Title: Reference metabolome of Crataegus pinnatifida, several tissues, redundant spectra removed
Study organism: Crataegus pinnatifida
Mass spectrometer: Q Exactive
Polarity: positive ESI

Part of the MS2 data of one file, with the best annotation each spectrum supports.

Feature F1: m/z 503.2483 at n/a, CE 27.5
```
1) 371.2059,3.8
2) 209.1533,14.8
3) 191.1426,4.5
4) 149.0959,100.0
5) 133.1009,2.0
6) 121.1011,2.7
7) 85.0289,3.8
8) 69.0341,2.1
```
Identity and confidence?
C24H39O11+; most likely C24H38O11 as [M+H]+. No structure assigned. Class: Fatty Acyls. (p = 0.86)

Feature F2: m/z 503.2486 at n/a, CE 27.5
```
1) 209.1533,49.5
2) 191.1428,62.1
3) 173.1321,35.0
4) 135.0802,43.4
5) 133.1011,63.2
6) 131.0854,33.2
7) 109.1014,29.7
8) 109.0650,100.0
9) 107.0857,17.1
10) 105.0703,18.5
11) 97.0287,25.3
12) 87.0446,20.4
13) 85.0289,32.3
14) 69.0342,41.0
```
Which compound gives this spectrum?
C24H39O11+; most likely C24H38O11 as [M+H]+. No structure assigned. (p = 0.92)

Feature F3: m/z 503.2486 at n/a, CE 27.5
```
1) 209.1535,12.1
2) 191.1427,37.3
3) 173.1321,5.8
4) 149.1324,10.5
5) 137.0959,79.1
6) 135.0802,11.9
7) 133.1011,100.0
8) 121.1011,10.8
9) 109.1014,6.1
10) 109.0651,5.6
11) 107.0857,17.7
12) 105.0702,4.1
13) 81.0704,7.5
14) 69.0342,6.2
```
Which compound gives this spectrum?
Ion formula C24H39O11+; adduct and structure open. Class: Fatty Acyls. (p = 1.00)

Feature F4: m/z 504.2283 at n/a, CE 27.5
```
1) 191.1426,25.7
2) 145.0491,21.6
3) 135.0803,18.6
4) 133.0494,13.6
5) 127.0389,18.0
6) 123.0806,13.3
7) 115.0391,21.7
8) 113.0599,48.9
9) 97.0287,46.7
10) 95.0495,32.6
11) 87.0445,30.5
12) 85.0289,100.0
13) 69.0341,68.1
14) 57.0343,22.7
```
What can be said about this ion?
C19H38NO14+; most likely C19H34O14 as [M+NH4]+. No structure assigned. (p = 0.97)

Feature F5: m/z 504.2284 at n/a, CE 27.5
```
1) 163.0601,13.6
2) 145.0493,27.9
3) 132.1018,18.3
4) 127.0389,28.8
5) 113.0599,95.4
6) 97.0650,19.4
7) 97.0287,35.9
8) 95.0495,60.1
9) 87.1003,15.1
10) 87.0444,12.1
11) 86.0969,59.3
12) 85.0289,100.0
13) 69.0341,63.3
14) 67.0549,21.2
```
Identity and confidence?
Ion formula C19H38NO14+; adduct and structure open. (p = 1.00)

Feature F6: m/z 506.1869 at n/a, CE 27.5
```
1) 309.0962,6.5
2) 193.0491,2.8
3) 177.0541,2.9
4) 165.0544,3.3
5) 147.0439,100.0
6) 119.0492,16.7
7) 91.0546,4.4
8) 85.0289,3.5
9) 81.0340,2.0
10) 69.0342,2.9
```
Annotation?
C21H32NO13+; most likely C21H28O13 as [M+NH4]+. No structure assigned. Class: Cinnamic acids and derivatives. (p = 0.98).
Candidates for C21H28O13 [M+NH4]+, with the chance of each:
- O=C(C=Cc1ccc(OC2OC(CO)C(O)C(O)C2O)cc1)OC1OC(CO)C(O)C(O)C1O (in silico) (20%)
- not listed (80%)

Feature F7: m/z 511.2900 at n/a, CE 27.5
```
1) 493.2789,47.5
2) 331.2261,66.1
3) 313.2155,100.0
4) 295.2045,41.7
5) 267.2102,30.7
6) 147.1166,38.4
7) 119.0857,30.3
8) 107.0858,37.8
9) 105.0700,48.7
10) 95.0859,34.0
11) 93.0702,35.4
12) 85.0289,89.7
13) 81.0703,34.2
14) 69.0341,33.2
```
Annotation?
C27H43O9+; most likely C27H42O9 as [M+H]+. No structure assigned. Class: Steroids and steroid derivatives. (p = 0.82)

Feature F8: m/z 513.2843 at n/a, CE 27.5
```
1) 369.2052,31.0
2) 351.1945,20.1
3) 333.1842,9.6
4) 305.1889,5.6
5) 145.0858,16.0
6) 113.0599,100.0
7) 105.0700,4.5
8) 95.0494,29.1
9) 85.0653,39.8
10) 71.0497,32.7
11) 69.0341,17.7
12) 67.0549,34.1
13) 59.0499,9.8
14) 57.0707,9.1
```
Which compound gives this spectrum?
Ion formula C30H41O7+; adduct and structure open. (p = 0.94)

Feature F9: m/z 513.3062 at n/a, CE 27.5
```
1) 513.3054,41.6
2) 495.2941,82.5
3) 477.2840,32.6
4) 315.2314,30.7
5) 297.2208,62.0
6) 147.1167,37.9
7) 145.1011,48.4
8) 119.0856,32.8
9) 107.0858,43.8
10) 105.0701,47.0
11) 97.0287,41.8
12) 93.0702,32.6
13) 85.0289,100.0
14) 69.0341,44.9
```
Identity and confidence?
C27H45O9+; most likely C27H44O9 as [M+H]+. No structure assigned. Class: Steroids and steroid derivatives. (p = 0.96)

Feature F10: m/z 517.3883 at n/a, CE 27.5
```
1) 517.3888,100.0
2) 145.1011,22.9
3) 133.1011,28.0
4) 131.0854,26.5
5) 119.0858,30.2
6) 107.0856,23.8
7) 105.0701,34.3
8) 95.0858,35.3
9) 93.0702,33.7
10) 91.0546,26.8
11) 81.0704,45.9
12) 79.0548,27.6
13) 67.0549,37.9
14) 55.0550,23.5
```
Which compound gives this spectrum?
Ion formula C32H53O5+; adduct and structure open. (p = 0.98)

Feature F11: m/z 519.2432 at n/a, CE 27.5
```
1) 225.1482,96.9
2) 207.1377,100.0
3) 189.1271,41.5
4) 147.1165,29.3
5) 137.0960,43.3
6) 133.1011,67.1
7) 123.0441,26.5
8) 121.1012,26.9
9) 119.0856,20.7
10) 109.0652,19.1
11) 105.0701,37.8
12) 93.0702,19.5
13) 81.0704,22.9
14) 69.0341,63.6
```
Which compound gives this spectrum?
Ion formula C24H39O12+; adduct and structure open. (p = 1.00)

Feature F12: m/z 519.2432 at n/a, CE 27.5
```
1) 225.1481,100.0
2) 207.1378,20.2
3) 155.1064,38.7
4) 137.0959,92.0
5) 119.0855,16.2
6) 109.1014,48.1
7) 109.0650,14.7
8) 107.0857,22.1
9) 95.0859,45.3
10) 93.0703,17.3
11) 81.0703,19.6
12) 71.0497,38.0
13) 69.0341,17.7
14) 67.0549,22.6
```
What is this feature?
C24H39O12+; most likely C24H38O12 as [M+H]+. No structure assigned. (p = 0.91)
